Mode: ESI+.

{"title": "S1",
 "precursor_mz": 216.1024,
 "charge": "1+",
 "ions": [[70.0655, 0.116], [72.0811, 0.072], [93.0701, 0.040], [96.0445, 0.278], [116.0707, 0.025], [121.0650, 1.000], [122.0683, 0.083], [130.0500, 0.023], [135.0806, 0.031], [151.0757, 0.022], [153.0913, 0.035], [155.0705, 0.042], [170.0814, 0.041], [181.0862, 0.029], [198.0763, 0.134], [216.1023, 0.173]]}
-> Ion formula C13H14NO2+; adduct and structure open. Confidence 1.00. Retention time: 48 s.
Annotated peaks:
- 216.1023: precursor
- 121.0650: C8H9O+ loss of C5H5NO
- 96.0445: C5H6NO+
- 70.0655: C4H8N+

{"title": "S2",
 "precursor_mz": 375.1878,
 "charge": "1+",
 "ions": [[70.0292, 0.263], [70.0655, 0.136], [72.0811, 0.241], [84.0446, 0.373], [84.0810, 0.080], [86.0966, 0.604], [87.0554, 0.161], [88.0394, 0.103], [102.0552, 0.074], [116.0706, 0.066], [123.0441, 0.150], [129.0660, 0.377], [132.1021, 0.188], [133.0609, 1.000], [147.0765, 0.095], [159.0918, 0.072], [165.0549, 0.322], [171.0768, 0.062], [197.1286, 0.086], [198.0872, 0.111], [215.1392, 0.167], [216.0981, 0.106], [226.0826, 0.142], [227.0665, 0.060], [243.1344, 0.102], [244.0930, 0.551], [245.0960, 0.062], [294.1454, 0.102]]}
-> Ion C15H27N4O7+, likely [M+H]+ of C15H26N4O7; structure open. Confidence 0.98. Retention time: 49 s.
Annotated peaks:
- 294.1454: C14H20N3O4+ loss of CH7NO3
- 244.0930: C9H14N3O5+
- 243.1344: C11H19N2O4+
- 227.0665: C9H11N2O5+
- 226.0826: C9H12N3O4+
- 216.0981: C8H14N3O4+
- 215.1392: C10H19N2O3+
- 198.0872: C8H12N3O3+
- 197.1286: C10H17N2O2+
- 171.0768: C7H11N2O3+
- 165.0549: C9H9O3+
- 159.0918: C10H11N2+
- 147.0765: C5H11N2O3+
- 133.0609: C4H9N2O3+
- 132.1021: C6H14NO2+
- 129.0660: C5H9N2O2+
- 123.0441: C7H7O2+
- 116.0706: C5H10NO2+
- 102.0552: C4H8NO2+
- 88.0394: C3H6NO2+
- 87.0554: C3H7N2O+
- 86.0966: C5H12N+
- 84.0810: C5H10N+
- 84.0446: C4H6NO+
- 72.0811: C4H10N+
- 70.0655: C4H8N+
- 70.0292: C3H4NO+

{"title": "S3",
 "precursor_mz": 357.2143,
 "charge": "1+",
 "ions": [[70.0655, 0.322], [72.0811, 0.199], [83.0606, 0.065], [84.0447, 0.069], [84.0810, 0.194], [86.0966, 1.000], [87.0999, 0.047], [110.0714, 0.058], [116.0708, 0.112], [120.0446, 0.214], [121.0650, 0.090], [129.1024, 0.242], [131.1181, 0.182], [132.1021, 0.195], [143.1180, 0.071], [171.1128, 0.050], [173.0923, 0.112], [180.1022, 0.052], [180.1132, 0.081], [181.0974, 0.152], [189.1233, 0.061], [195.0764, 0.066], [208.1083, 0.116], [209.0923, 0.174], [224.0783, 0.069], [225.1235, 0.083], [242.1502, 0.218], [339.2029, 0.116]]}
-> Ion C16H29N4O5+, likely [M+H]+ of C16H28N4O5; structure open. Likely class: Carboxylic acids and derivatives. Confidence 0.95. Retention time: 50 s.
Annotated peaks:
- 339.2029: C16H27N4O4+ loss of H2O
- 242.1502: C11H20N3O3+
- 225.1235: C11H17N2O3+
- 209.0923: C10H13N2O3+
- 208.1083: C10H14N3O2+
- 195.0764: C9H11N2O3+
- 189.1233: C8H17N2O3+
- 181.0974: C9H13N2O2+
- 180.1132: C9H14N3O+
- 180.1022: C10H14NO2+
- 173.0923: C7H13N2O3+
- 171.1128: C8H15N2O2+
- 143.1180: C7H15N2O+
- 132.1021: C6H14NO2+
- 131.1181: C6H15N2O+
- 129.1024: C6H13N2O+
- 121.0650: C8H9O+
- 120.0446: C7H6NO+
- 116.0708: C5H10NO2+
- 110.0714: C5H8N3+
- 86.0966: C5H12N+
- 84.0810: C5H10N+
- 84.0447: C4H6NO+
- 83.0606: C4H7N2+
- 72.0811: C4H10N+
- 70.0655: C4H8N+

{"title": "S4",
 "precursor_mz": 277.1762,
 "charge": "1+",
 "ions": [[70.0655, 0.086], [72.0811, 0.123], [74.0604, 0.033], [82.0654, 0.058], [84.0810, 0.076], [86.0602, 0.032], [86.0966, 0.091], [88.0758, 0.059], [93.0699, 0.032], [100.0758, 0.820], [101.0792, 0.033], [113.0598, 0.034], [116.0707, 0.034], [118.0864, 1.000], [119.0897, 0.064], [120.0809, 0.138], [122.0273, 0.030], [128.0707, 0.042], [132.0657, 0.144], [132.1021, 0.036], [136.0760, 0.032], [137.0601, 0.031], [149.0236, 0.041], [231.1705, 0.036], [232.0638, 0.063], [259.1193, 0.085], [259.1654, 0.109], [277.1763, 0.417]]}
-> Ion C12H25N2O5+, likely [M+H]+ of C12H24N2O5; structure open. Likely class: Carboxylic acids and derivatives. Confidence 0.96. Retention time: 50 s.
Annotated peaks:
- 277.1763: precursor
- 259.1654: C12H23N2O4+ loss of H2O
- 149.0236: C8H5O3+
- 132.0657: C5H10NO3+
- 128.0707: C6H10NO2+
- 120.0809: C8H10N+
- 118.0864: C5H12NO2+
- 100.0758: C5H10NO+
- 88.0758: C4H10NO+
- 86.0966: C5H12N+
- 84.0810: C5H10N+
- 82.0654: C5H8N+
- 72.0811: C4H10N+
- 70.0655: C4H8N+

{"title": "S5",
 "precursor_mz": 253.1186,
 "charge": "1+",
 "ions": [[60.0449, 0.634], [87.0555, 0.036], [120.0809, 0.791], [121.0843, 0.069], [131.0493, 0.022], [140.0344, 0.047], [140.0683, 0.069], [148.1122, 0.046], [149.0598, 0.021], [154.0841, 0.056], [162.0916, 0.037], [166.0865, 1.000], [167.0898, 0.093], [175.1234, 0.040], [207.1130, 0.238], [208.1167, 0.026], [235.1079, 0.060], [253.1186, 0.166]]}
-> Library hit: Ser-phe; C12H16N2O4; [M+H]+; NC(CO)C(=O)NC(Cc1ccccc1)C(=O)O. Belongs to Carboxylic acids and derivatives. Retention time: 50 s.
Annotated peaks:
- 253.1186: precursor
- 235.1079: C12H15N2O3+ loss of H2O
- 207.1130: C11H15N2O2+ loss of CH2O2
- 166.0865: C9H12NO2+ (*NC(Cc1ccccc1)C(=O)O)
- 162.0916: C10H12NO+ loss of C2H5NO3
- 149.0598: C9H9O2+ (*C(Cc1ccccc1)C(=O)O)
- 131.0493: C9H7O+
- 120.0809: C8H10N+ phenylalanine immonium
- 87.0555: C3H7N2O+
- 60.0449: C2H6NO+

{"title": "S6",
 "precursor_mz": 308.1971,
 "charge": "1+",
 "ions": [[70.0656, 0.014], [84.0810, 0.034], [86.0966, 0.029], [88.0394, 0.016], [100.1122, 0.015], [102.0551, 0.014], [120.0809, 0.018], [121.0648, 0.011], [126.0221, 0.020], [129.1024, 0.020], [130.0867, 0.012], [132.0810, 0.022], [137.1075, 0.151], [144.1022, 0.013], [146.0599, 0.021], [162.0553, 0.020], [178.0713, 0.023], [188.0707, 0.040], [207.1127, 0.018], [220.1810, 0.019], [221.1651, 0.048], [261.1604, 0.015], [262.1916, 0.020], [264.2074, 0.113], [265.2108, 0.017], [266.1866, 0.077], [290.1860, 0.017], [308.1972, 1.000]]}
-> Ion C16H26N3O3+, likely [M+H]+ of C16H25N3O3; structure open. Confidence 0.71. Retention time: 51 s.
Annotated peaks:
- 308.1972: precursor
- 290.1860: C16H24N3O2+ loss of H2O
- 266.1866: C14H24N3O2+ loss of C2H2O
- 264.2074: C15H26N3O+ loss of CO2
- 262.1916: C15H24N3O+ loss of CH2O2
- 261.1604: C15H21N2O2+ loss of CH5NO
- 221.1651: C13H21N2O+ loss of C3H5NO2
- 220.1810: C13H22N3+ loss of C3H4O3
- 207.1127: C11H15N2O2+
- 162.0553: C9H8NO2+
- 146.0599: C9H8NO+
- 144.1022: C7H14NO2+
- 137.1075: C8H13N2+
- 132.0810: C9H10N+
- 130.0867: C6H12NO2+
- 129.1024: C6H13N2O+
- 121.0648: C8H9O+
- 120.0809: C8H10N+
- 102.0551: C4H8NO2+
- 100.1122: C6H14N+
- 88.0394: C3H6NO2+
- 86.0966: C5H12N+
- 84.0810: C5H10N+
- 70.0656: C4H8N+

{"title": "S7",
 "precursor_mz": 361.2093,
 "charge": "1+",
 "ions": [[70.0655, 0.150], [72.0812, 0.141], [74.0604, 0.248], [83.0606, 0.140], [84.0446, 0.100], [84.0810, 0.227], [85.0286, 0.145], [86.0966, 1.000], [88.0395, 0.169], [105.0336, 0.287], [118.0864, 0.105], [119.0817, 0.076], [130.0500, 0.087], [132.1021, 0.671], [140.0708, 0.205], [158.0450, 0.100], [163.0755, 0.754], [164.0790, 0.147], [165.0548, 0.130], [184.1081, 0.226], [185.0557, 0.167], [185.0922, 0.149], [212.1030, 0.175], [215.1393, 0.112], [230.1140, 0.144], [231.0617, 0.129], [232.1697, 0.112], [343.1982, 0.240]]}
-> Ion C15H29N4O6+, likely [M+H]+ of C15H28N4O6; structure open. Confidence 0.95. Retention time: 51 s.
Annotated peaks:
- 343.1982: C15H27N4O5+ loss of H2O
- 231.0617: C8H11N2O6+
- 230.1140: C9H16N3O4+
- 215.1393: C10H19N2O3+
- 212.1030: C9H14N3O3+
- 185.0922: C8H13N2O3+
- 185.0557: C7H9N2O4+
- 184.1081: C8H14N3O2+
- 165.0548: C9H9O3+
- 163.0755: C10H11O2+
- 158.0450: C6H8NO4+
- 140.0708: C7H10NO2+
- 132.1021: C6H14NO2+
- 130.0500: C5H8NO3+
- 119.0817: C4H11N2O2+
- 118.0864: C5H12NO2+
- 105.0336: C7H5O+
- 88.0395: C3H6NO2+
- 86.0966: C5H12N+
- 85.0286: C4H5O2+
- 84.0810: C5H10N+
- 84.0446: C4H6NO+
- 83.0606: C4H7N2+
- 74.0604: C3H8NO+
- 72.0812: C4H10N+
- 70.0655: C4H8N+

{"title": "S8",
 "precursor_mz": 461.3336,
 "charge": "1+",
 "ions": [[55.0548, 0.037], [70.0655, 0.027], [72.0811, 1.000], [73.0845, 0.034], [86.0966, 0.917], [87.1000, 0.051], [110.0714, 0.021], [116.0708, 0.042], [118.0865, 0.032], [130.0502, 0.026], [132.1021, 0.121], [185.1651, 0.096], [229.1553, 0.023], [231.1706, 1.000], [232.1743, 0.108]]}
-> Ion formula C22H45N4O6+; adduct and structure open. Likely class: Carboxylic acids and derivatives. Confidence 0.98. Retention time: 53 s.
Annotated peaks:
- 231.1706: C11H23N2O3+
- 185.1651: C10H21N2O+
- 132.1021: C6H14NO2+
- 116.0708: C5H10NO2+
- 86.0966: C5H12N+
- 72.0811: C4H10N+

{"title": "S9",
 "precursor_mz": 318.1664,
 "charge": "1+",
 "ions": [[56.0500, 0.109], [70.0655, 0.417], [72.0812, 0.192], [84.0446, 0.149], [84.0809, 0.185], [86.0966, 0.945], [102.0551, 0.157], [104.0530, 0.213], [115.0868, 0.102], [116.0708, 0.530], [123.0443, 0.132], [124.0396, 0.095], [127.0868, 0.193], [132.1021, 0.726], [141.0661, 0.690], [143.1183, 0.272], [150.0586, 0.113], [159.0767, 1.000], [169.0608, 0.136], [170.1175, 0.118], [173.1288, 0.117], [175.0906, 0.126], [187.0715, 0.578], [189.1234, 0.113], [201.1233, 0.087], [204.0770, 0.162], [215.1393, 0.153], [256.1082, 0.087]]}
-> Ion C13H24N3O6+, likely [M+H]+ of C13H23N3O6; structure open. Confidence 0.96. Retention time: 56 s.
Annotated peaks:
- 215.1393: C10H19N2O3+
- 204.0770: C10H10N3O2+
- 201.1233: C9H17N2O3+
- 189.1234: C8H17N2O3+
- 187.0715: C7H11N2O4+
- 173.1288: C8H17N2O2+
- 170.1175: C9H16NO2+
- 169.0608: C7H9N2O3+
- 159.0767: C6H11N2O3+
- 143.1183: C7H15N2O+
- 141.0661: C6H9N2O2+
- 132.1021: C6H14NO2+
- 127.0868: C6H11N2O+
- 124.0396: C6H6NO2+
- 123.0443: C7H7O2+
- 116.0708: C5H10NO2+
- 115.0868: C5H11N2O+
- 102.0551: C4H8NO2+
- 86.0966: C5H12N+
- 84.0809: C5H10N+
- 84.0446: C4H6NO+
- 72.0812: C4H10N+
- 70.0655: C4H8N+
- 56.0500: C3H6N+

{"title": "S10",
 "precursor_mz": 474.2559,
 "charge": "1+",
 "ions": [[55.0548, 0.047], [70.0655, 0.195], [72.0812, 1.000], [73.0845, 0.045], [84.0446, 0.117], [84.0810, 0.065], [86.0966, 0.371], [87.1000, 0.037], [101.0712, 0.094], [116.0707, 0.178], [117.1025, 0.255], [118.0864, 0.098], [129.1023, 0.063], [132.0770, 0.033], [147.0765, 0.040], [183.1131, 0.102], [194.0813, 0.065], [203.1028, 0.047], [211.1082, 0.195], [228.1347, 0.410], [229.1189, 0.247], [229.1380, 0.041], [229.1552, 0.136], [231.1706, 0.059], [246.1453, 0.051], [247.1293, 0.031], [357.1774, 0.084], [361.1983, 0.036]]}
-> Ion C20H36N5O8+, likely [M+H]+ of C20H35N5O8; structure open. Confidence 0.94. Retention time: 56 s.
Annotated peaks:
- 357.1774: C15H25N4O6+
- 246.1453: C10H20N3O4+
- 231.1706: C11H23N2O3+
- 229.1552: C11H21N2O3+
- 229.1189: C10H17N2O4+
- 228.1347: C10H18N3O3+
- 211.1082: C10H15N2O3+
- 203.1028: C8H15N2O4+
- 194.0813: C10H12NO3+
- 183.1131: C9H15N2O2+
- 147.0765: C5H11N2O3+
- 129.1023: C6H13N2O+
- 118.0864: C5H12NO2+
- 117.1025: C5H13N2O+
- 116.0707: C5H10NO2+
- 101.0712: C4H9N2O+
- 86.0966: C5H12N+
- 84.0810: C5H10N+
- 84.0446: C4H6NO+
- 72.0812: C4H10N+
- 70.0655: C4H8N+
- 55.0548: C4H7+
Candidates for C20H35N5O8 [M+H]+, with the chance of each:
- CC(C)C(N)C(=O)NC(CCC(N)=O)C(=O)NC(CCC(=O)O)C(=O)NC(C(=O)O)C(C)C (in silico), p=15%
- CC(C)C(N)C(=O)NC(CCC(=O)O)C(=O)NC(CCC(N)=O)C(=O)NC(C(=O)O)C(C)C, p=6%
- none of these, p=79%

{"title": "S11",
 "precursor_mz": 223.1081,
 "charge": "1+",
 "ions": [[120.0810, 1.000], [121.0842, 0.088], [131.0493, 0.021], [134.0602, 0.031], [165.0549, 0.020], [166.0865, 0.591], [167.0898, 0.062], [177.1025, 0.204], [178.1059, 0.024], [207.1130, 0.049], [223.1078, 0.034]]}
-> C11H14N2O3, seen as [M+H]+. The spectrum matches Glycyl-L-phenylalanine, NCC(=O)NC(Cc1ccccc1)C(=O)O (MSI level 2). Retention time: 57 s.
Annotated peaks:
- 223.1078: precursor
- 177.1025: C10H13N2O+ loss of CH2O2
- 166.0865: C9H12NO2+ (*NC(Cc1ccccc1)C(=O)O)
- 165.0549: C9H9O3+ loss of C2H6N2
- 131.0493: C9H7O+ loss of C2H8N2O2
- 120.0810: C8H10N+ phenylalanine immonium

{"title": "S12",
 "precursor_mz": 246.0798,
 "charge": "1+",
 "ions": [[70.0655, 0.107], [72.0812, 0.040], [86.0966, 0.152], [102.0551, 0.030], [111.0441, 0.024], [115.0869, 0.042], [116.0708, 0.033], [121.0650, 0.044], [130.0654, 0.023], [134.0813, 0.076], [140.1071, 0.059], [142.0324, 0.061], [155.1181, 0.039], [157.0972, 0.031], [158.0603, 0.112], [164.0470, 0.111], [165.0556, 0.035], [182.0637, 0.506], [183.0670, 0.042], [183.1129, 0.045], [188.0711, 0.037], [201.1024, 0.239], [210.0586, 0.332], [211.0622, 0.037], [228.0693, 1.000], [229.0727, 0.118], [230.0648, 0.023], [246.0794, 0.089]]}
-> Ion C10H16NO4S+, likely [M+H]+ of C10H15NO4S; structure open. Confidence 0.72. Retention time: 59 s.
Annotated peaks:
- 246.0794: precursor
- 228.0693: C10H14NO3S+ loss of H2O
- 210.0586: C10H12NO2S+ loss of 2 H2O
- 182.0637: C9H12NOS+ loss of CH2O2 + H2O
- 164.0470: C9H8O3+•
- 158.0603: C10H8NO+ loss of H8O3S
- 142.0324: C6H8NOS+
- 140.1071: C8H14NO+
- 134.0813: C5H12NO3+
- 121.0650: C8H9O+
- 86.0966: C5H12N+
- 72.0812: C4H10N+
- 70.0655: C4H8N+

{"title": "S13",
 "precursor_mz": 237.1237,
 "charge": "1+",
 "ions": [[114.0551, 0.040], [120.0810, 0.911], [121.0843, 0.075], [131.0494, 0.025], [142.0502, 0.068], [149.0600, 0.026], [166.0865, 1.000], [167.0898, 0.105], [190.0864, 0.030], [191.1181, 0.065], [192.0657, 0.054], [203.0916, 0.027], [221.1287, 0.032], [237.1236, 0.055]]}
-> Ion C12H17N2O3+, likely [M+H]+ of C12H16N2O3; structure open. Confidence 0.97. Retention time: 60 s.
Annotated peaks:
- 237.1236: precursor
- 192.0657: C10H10NO3+ loss of C2H7N
- 191.1181: C11H15N2O+ loss of CH2O2
- 166.0865: C9H12NO2+ loss of C3H5NO
- 142.0502: C6H8NO3+ loss of C6H9N
- 120.0810: C8H10N+
- 114.0551: C5H8NO2+
Candidates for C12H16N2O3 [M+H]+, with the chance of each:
- Ala-phe, CC(N)C(=O)NC(Cc1ccccc1)C(=O)O, p=30%
- none of these, p=70%

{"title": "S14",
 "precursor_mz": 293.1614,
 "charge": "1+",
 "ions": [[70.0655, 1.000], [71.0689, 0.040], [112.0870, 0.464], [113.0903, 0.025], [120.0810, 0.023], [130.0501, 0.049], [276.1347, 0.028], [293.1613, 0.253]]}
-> Tentative composition C14H21N4O3+. Confidence 0.58. Retention time: 60 s.
Annotated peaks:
- 293.1613: precursor
- 130.0501: C5H8NO3+
- 112.0870: C5H10N3+
- 70.0655: C4H8N+

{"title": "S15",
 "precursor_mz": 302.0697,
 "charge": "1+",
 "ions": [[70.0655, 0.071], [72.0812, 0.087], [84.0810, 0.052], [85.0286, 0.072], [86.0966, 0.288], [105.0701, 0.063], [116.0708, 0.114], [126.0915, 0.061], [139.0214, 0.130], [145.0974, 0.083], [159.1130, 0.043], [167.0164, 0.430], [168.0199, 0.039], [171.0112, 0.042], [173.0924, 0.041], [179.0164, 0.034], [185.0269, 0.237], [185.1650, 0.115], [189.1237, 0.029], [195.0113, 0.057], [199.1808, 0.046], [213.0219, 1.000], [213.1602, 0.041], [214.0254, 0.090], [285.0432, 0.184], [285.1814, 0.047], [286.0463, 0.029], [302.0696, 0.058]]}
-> Ion formula C12H16NO6S+; adduct and structure open. Confidence 0.98. Retention time: 61 s.
Annotated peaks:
- 302.0696: precursor
- 285.0432: C12H13O6S+ loss of NH3
- 213.0219: C9H9O4S+ loss of C3H7NO2
- 195.0113: C9H7O3S+
- 185.0269: C8H9O3S+
- 171.0112: C7H7O3S+
- 167.0164: C8H7O2S+
- 139.0214: C7H7OS+
- 126.0915: C7H12NO+
- 116.0708: C5H10NO2+
- 105.0701: C8H9+
- 86.0966: C5H12N+
- 85.0286: C4H5O2+
- 84.0810: C5H10N+
- 72.0812: C4H10N+
- 70.0655: C4H8N+

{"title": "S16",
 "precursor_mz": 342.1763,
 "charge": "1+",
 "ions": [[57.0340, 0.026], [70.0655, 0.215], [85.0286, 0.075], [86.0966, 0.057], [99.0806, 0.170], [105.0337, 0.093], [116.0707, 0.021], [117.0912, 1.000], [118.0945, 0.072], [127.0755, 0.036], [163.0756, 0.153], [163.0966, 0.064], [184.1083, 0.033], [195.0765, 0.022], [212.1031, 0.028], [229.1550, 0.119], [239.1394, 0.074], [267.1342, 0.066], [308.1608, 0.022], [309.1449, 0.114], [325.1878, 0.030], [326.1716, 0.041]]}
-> Ion formula C13H28NO9+; adduct and structure open. Confidence 0.98. Retention time: 61 s.
Annotated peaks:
- 163.0966: C7H15O4+
- 163.0756: C10H11O2+
- 117.0912: C6H13O2+
- 105.0337: C7H5O+
- 99.0806: C6H11O+
- 85.0286: C4H5O2+

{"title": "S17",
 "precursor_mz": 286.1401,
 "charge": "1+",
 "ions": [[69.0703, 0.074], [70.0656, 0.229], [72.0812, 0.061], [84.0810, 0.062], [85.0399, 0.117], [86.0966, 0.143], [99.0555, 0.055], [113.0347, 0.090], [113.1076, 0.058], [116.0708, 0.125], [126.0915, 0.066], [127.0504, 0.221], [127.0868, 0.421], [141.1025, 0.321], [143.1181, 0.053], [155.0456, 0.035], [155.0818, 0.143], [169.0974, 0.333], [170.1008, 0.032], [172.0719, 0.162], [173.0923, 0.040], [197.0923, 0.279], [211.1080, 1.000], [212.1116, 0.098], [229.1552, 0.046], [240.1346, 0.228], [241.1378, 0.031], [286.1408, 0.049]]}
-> Ion C12H20N3O5+, likely [M+H]+ of C12H19N3O5; structure open. Likely class: Carboxylic acids and derivatives. Confidence 0.77. Retention time: 62 s.
Annotated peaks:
- 286.1408: precursor
- 240.1346: C11H18N3O3+ loss of CH2O2
- 211.1080: C10H15N2O3+ loss of C2H5NO2
- 197.0923: C9H13N2O3+ loss of C3H7NO2
- 173.0923: C7H13N2O3+
- 172.0719: C6H10N3O3+
- 169.0974: C8H13N2O2+
- 155.0818: C7H11N2O2+
- 143.1181: C7H15N2O+
- 141.1025: C7H13N2O+
- 127.0868: C6H11N2O+
- 127.0504: C5H7N2O2+
- 126.0915: C7H12NO+
- 116.0708: C5H10NO2+
- 113.1076: C6H13N2+
- 113.0347: C4H5N2O2+
- 99.0555: C4H7N2O+
- 86.0966: C5H12N+
- 85.0399: C3H5N2O+
- 84.0810: C5H10N+
- 72.0812: C4H10N+
- 70.0656: C4H8N+
- 69.0703: C5H9+

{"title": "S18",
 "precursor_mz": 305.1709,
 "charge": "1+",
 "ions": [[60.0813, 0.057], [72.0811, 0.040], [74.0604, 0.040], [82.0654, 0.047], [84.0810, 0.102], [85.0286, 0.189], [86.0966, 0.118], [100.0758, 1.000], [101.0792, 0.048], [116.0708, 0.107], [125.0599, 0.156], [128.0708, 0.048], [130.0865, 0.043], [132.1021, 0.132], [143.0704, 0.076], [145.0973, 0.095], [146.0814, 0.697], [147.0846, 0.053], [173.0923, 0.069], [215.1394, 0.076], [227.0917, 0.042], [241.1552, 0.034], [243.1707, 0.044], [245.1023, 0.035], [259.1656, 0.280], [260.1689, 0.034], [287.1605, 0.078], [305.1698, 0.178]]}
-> Ion C13H25N2O6+, likely [M+H]+ of C13H24N2O6; structure open. Confidence 0.97. Retention time: 62 s.
Annotated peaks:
- 305.1698: precursor
- 287.1605: C13H23N2O5+ loss of H2O
- 259.1656: C12H23N2O4+ loss of CH2O2
- 243.1707: C12H23N2O3+ loss of CH2O3
- 227.0917: C11H15O5+ loss of C2H10N2O
- 215.1394: C10H19N2O3+ loss of C3H6O3
- 173.0923: C7H13N2O3+
- 146.0814: C6H12NO3+
- 145.0973: C6H13N2O2+
- 143.0704: C7H11O3+
- 132.1021: C6H14NO2+
- 130.0865: C6H12NO2+
- 128.0708: C6H10NO2+
- 125.0599: C7H9O2+
- 116.0708: C5H10NO2+
- 100.0758: C5H10NO+
- 86.0966: C5H12N+
- 85.0286: C4H5O2+
- 84.0810: C5H10N+
- 82.0654: C5H8N+
- 60.0813: C3H10N+
Candidates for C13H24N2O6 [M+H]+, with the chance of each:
- CCC(C)C(NC(=O)C(NC(C)C(=O)O)C(C)O)C(=O)O (in silico), p=5%
- CCC(C)C(NC(=O)C(C)NC(C(=O)O)C(C)O)C(=O)O (in silico), p=5%
- none of these, p=90%

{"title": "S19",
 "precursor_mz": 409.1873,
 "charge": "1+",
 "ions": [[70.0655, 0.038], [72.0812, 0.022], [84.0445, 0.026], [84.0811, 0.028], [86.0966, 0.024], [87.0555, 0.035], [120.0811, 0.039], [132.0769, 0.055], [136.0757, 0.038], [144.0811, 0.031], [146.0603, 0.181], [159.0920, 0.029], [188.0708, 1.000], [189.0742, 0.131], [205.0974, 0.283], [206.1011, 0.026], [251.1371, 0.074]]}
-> Ion formula C22H25N4O4+; adduct and structure open. Likely class: Indoles and derivatives. Confidence 0.99. Retention time: 63 s.
Annotated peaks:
- 205.0974: C11H13N2O2+
- 188.0708: C11H10NO2+
- 146.0603: C9H8NO+
- 132.0769: C4H10N3O2+
Candidates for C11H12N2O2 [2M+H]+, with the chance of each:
- Tryptophan, NC(Cc1c[nH]c2ccccc12)C(=O)O, p=30%
- none of these, p=70%

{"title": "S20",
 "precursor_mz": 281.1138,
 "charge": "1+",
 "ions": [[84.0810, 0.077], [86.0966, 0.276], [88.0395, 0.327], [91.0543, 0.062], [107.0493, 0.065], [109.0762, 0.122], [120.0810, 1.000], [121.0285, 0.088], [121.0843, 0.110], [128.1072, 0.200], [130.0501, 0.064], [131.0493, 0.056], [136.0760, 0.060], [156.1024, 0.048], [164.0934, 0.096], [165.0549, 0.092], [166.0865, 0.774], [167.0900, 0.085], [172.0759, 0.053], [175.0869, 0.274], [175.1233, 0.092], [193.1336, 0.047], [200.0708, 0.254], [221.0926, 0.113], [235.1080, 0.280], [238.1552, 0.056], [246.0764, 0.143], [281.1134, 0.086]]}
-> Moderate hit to Asp-Phe, NC(CC(=O)O)C(=O)NC(Cc1ccccc1)C(=O)O; C13H16N2O5 as [M+H]+. The formula is firmer than the structure. Belongs to Organic acids and derivatives > Carboxylic acids and derivatives. Retention time: 65 s.
Annotated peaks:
- 281.1134: precursor
- 246.0764: C13H12NO4+ loss of H2O + NH3
- 235.1080: C12H15N2O3+ loss of CH2O2
- 221.0926: C11H13N2O3+ loss of C2H4O2
- 200.0708: C12H10NO2+ loss of CH7NO3
- 175.0869: C10H11N2O+
- 172.0759: C11H10NO+
- 166.0865: C9H12NO2+
- 131.0493: C9H7O+
- 120.0810: C8H10N+
- 107.0493: C7H7O+
- 91.0543: C7H7+
- 88.0395: C3H6NO2+

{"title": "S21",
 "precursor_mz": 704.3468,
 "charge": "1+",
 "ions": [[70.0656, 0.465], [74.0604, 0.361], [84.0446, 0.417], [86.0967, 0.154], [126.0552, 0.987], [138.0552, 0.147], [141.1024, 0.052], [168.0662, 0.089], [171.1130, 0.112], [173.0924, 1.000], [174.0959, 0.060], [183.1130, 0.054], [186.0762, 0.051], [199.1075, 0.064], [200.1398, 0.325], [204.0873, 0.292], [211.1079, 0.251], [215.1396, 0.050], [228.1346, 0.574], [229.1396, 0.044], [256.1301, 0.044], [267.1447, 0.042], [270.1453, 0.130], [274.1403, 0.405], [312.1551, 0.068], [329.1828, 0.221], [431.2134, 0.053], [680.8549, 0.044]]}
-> Ion C29H50N7O13+, likely [M+H]+ of C29H49N7O13; structure open. Likely class: Carboxylic acids and derivatives. Confidence 0.93. Retention time: 66 s.
Annotated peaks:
- 329.1828: C14H25N4O5+
- 312.1551: C14H22N3O5+
- 274.1403: C11H20N3O5+
- 270.1453: C12H20N3O4+
- 228.1346: C10H18N3O3+
- 215.1396: C10H19N2O3+
- 211.1079: C10H15N2O3+
- 200.1398: C9H18N3O2+
- 199.1075: C9H15N2O3+
- 186.0762: C8H12NO4+
- 183.1130: C9H15N2O2+
- 173.0924: C7H13N2O3+
- 171.1130: C8H15N2O2+
- 168.0662: C8H10NO3+
- 141.1024: C7H13N2O+
- 138.0552: C7H8NO2+
- 126.0552: C6H8NO2+
- 86.0967: C5H12N+
- 84.0446: C4H6NO+
- 74.0604: C3H8NO+
- 70.0656: C4H8N+

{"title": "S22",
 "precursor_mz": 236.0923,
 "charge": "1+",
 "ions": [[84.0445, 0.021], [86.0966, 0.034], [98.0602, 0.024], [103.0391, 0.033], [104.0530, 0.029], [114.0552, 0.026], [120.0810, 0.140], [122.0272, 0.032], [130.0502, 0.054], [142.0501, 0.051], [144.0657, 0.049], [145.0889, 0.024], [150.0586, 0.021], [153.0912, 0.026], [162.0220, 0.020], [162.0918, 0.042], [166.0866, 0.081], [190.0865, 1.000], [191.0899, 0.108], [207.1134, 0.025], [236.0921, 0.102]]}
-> Ion C12H14NO4+, likely [M+H]+ of C12H13NO4; structure open. Confidence 0.93. Retention time: 66 s.
Annotated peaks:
- 236.0921: precursor
- 190.0865: C11H12NO2+ loss of CH2O2
- 166.0866: C9H12NO2+ loss of C3H2O2
- 162.0918: C10H12NO+ loss of C2H2O3
- 144.0657: C6H10NO3+ loss of C6H4O
- 142.0501: C6H8NO3+ loss of C6H6O
- 130.0502: C5H8NO3+
- 120.0810: C8H10N+
Candidates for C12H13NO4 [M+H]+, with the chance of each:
- 2-(2-oxopropanoylamino)-3-phenylpropanoic acid, CC(=O)C(=O)NC(Cc1ccccc1)C(=O)O, p=30%
- 2-[[(2S)-oxirane-2-carbonyl]amino]-3-phenylpropanoic acid, O=C(O)C(Cc1ccccc1)NC(=O)C1CO1, p=9%
- none of these, p=61%

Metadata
Species: Mus musculus
Mass spectrometer: Q Exactive
Material: feces
Method: C18 positive mode DDA Q Exactive
Project: Maternal Infant Mouse Antibiotics
Tags: antibiotics, milk
MassIVE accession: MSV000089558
